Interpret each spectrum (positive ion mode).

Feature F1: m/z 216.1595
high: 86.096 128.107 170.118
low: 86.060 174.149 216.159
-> Best structure, with high confidence: Ethyl 3-(N-butylacetamido)propionate, CCCCN(CCC(=O)OCC)C(C)=O (C11H21NO3, [M+H]+). Likely class: Carboxylic acids and derivatives. Elutes at 421 s.
Structure candidates for C11H21NO3 [M+H]+, most likely first: 96% Ethyl 3-(N-butylacetamido)propionate, CCCCN(CCC(=O)OCC)C(C)=O | 4% not listed
Annotated peaks: 216.159 = precursor | 174.149 = C9H20NO2+ (C2H2O lost) | 170.118 = C9H16NO2+ (C2H6O lost) | 128.107 = C7H14NO+ from *CN(CCCC)C(C)=O | 86.096 = C5H12N+ (C6H10O3 lost)

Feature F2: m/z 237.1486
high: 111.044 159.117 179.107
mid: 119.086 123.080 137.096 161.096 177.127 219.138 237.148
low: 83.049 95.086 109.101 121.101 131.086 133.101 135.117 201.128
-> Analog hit: 7-methylidene-10-oxo-4-propan-2-ylundec-5-enoic acid | C=C(C=CC(CCC(=O)O)C(C)C)CCC(C)=O | [M+H]+ | delta -16.0313 | -CH4. Ion C14H21O3+, neutral C14H20O3. The link is tentative. Elutes at 422 s.
Annotated peaks: 237.148 = precursor | 219.138 = C14H19O2+ (H2O lost) | 201.128 = C14H17O+ (2 H2O lost) | 179.107 = C11H15O2+ (C3H6O lost) | 177.127 = C12H17O+ (C2H4O2 lost) | 161.096 = C11H13O+ (C3H8O2 lost) | 159.117 = C12H15+ (C2H6O3 lost) | 137.096 = C9H13O+ (C5H8O2 lost) | 135.117 = C10H15+ (C4H6O3 lost) | 133.101 = C10H13+ (C4H8O3 lost) | 131.086 = C10H11+ (C4H10O3 lost) | 123.080 = C8H11O+ (C6H10O2 lost) | 121.101 = C9H13+ (C5H8O3 lost) | 119.086 = C9H11+ (C5H10O3 lost) | 111.044 = C6H7O2+ (C8H14O lost) | 109.101 = C8H13+ (C6H8O3 lost) | 95.086 = C7H11+ (C7H10O3 lost)

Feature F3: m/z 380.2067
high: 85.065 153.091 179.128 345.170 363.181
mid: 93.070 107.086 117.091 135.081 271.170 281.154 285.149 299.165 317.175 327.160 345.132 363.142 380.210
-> C20H30NO6+; most likely C20H26O6 as [M+NH4]+. No structure assigned. Elutes at 422 s.
Annotated peaks: 380.210 = precursor | 363.181 = C20H27O6+ (NH3 lost) | 345.170 = C20H25O5+ (H2O + NH3 lost) | 327.160 = C20H23O4+ (2 H2O + NH3 lost) | 317.175 = C19H25O4+ (CH5NO2 lost) | 299.165 = C19H23O3+ (CH7NO3 lost) | 285.149 = C18H21O3+ (C2H9NO3 lost) | 281.154 = C19H21O2+ (CH9NO4 lost) | 271.170 = C18H23O2+ (C2H7NO4 lost) | 179.128 = C8H19O4+ | 153.091 = C9H13O2+ | 135.081 = C9H11O+ | 117.091 = C6H13O2+ | 107.086 = C8H11+ | 93.070 = C7H9+ | 85.065 = C5H9O+

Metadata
Source given for the study: environmental samples
Instrument: Q Exactive
Study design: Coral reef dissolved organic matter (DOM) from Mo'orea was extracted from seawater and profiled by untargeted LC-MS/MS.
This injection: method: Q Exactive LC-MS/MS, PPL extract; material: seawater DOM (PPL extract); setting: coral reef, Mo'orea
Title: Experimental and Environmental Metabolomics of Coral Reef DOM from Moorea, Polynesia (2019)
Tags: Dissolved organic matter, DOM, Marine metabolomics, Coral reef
